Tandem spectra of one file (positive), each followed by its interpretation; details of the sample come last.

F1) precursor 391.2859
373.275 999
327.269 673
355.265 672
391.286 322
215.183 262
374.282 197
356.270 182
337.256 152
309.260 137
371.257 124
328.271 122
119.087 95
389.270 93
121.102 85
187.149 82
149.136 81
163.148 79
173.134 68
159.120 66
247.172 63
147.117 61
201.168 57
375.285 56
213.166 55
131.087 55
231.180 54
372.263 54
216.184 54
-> Composition C24H39O4+; not identified further. Possibly formed in the source. Retention time: 351 s.
Fragment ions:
119.087 = C9H11+
121.102 = C9H13+
131.087 = C10H11+
147.117 = C11H15+
163.148 = C12H19+
173.134 = C13H17+
187.149 = C14H19+
213.166 = C16H21+
247.172 = C16H23O2+
309.260 = C23H33+ (loss of CH6O4)
327.269 = C23H35O+ (loss of CH2O2 + H2O)
337.256 = C24H33O+ (loss of 3 H2O)
355.265 = C24H35O2+ (loss of 2 H2O)
373.275 = C24H37O3+ (loss of H2O)
391.286 = C24H39O4+ precursor

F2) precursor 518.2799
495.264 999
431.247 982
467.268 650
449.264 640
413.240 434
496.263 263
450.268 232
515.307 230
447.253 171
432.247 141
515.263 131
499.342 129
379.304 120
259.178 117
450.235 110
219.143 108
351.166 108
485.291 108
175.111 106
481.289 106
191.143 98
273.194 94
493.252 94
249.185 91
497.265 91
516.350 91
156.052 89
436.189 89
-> Unknown. Retention time: 368 s.

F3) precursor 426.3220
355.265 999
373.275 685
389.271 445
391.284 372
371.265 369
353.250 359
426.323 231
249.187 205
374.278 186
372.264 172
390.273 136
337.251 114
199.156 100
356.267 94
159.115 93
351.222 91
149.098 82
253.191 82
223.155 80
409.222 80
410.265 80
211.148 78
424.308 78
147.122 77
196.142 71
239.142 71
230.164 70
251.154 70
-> Composition C24H44NO5+; not identified further. Retention time: 324 s.
Fragment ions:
149.098 = C10H13O+
159.115 = C12H15+
211.148 = C16H19+
223.155 = C10H23O5+
249.187 = C16H25O2+
337.251 = C24H33O+ (loss of H11NO4)
355.265 = C24H35O2+ (loss of H9NO3)
373.275 = C24H37O3+ (loss of 2 H2O + NH3)
391.284 = C24H39O4+ (loss of H2O + NH3)
426.323 = C24H44NO5+ precursor

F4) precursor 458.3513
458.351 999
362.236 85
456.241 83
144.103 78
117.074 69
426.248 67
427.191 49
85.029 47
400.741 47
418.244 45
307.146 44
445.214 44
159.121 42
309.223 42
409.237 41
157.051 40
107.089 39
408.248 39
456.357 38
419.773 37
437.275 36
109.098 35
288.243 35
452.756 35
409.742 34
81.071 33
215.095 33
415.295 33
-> Fragments are those of a acylcarnitine. Mass fits CAR 18:1;O2, C25H47NO6, as [M+H]+. Retention time: 317 s.
Fragment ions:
81.071 = C6H9+
85.029 = C4H5O2+
144.103 = C7H14NO2+
157.051 = C7H9O4+
458.351 = C25H48NO6+ precursor

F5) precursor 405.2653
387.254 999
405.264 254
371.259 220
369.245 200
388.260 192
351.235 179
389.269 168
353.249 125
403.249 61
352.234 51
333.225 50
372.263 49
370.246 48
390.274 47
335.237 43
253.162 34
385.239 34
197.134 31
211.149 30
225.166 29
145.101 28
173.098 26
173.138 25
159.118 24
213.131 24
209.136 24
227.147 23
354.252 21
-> Likely formula C24H36O5 ([M+H]+, ion C24H37O5+). Retention time: 291 s.
Fragment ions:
333.225 = C24H29O+ (loss of H8O4)
351.235 = C24H31O2+ (loss of 3 H2O)
369.245 = C24H33O3+ (loss of 2 H2O)
387.254 = C24H35O4+ (loss of H2O)
405.264 = C24H37O5+ precursor
Structure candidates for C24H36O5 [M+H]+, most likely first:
3alpha-Hydroxy-1,7-dioxo-5beta-cholan-24-oic Acid, CC(CCC(=O)O)C1CCC2C3C(=O)CC4CC(O)CC(=O)C4(C)C3CCC12C (0.05)
CC(CCC(=O)O)C1CCC2C3C(=O)C(O)C4CC(=O)CCC4(C)C3CCC12C (0.05)
something else (0.90)

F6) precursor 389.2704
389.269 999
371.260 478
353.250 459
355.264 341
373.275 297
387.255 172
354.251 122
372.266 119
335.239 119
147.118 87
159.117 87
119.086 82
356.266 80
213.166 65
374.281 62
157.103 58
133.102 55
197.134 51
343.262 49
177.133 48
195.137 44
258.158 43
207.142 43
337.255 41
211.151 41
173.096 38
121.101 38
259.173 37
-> Composition C24H37O4+; not identified further. Retention time: 336 s.
Fragment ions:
119.086 = C9H11+
121.101 = C9H13+
133.102 = C10H13+
147.118 = C11H15+
159.117 = C12H15+
173.096 = C12H13O+
195.137 = C12H19O2+
197.134 = C15H17+
335.239 = C24H31O+ (loss of 3 H2O)
343.262 = C23H35O2+ (loss of CH2O2)
353.250 = C24H33O2+ (loss of 2 H2O)
371.260 = C24H35O3+ (loss of H2O)
389.269 = C24H37O4+ precursor

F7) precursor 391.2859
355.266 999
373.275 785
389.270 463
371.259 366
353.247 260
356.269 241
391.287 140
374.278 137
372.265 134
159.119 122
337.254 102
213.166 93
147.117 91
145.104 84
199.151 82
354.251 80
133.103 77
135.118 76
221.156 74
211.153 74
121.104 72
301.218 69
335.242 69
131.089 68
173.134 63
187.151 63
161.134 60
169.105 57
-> Composition C24H39O4+; not identified further. Retention time: 288 s.
Fragment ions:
135.118 = C10H15+
147.117 = C11H15+
161.134 = C12H17+
173.134 = C13H17+
301.218 = C20H29O2+ (loss of C4H10O2)
337.254 = C24H33O+ (loss of 3 H2O)
355.266 = C24H35O2+ (loss of 2 H2O)
373.275 = C24H37O3+ (loss of H2O)
391.287 = C24H39O4+ precursor

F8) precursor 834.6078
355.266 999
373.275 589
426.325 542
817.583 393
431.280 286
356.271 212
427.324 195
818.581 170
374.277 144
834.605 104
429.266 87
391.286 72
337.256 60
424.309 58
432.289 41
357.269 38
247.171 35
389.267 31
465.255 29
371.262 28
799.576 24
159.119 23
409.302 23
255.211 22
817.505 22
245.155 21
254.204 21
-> Composition C48H84NO10+; not identified further. Likely class: Steroids and steroid derivatives. Retention time: 343 s.
Fragment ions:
355.266 = C24H35O2+
373.275 = C24H37O3+
391.286 = C24H39O4+
424.309 = C24H42NO5+
426.325 = C24H44NO5+
431.280 = C26H39O5+
432.289 = C29H38NO2+
817.583 = C48H81O10+ (loss of NH3)
818.581 = C47H80NO10+ (loss of CH4)
834.605 = C48H84NO10+ precursor

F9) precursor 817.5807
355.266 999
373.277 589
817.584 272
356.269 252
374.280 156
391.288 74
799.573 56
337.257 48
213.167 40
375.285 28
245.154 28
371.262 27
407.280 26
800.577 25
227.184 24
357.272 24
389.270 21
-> Tentative composition C48H81O10+. Retention time: 342 s.
Fragment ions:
337.257 = C17H37O6+
355.266 = C24H35O2+
373.277 = C24H37O3+
391.288 = C24H39O4+
799.573 = C48H79O9+ (loss of H2O)
817.584 = C48H81O10+ precursor

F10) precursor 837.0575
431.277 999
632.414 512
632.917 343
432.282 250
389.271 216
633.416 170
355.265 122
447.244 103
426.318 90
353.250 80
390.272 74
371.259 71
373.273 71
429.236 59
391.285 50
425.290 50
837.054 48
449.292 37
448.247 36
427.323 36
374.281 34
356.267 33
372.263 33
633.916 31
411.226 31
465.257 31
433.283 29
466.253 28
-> No annotation. Retention time: 320 s.

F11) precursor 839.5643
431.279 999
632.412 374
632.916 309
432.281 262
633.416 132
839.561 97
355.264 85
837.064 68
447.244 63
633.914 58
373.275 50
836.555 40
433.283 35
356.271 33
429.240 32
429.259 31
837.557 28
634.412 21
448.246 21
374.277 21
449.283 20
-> Composition C48H80NaO10+; not identified further. Likely class: Steroids and steroid derivatives. Retention time: 321 s.

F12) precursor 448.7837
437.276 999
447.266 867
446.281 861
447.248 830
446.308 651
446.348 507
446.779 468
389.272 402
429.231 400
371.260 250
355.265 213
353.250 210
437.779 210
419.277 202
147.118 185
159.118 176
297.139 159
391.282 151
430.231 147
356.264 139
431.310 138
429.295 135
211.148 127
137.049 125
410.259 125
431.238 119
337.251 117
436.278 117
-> No annotation. Retention time: 317 s.

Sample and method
Species: Mus musculus
Instrument: maXis
Preparation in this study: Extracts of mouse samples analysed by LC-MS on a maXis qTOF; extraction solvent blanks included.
Model: MUP-uPA
Genotype: Cd8a knockout
Title: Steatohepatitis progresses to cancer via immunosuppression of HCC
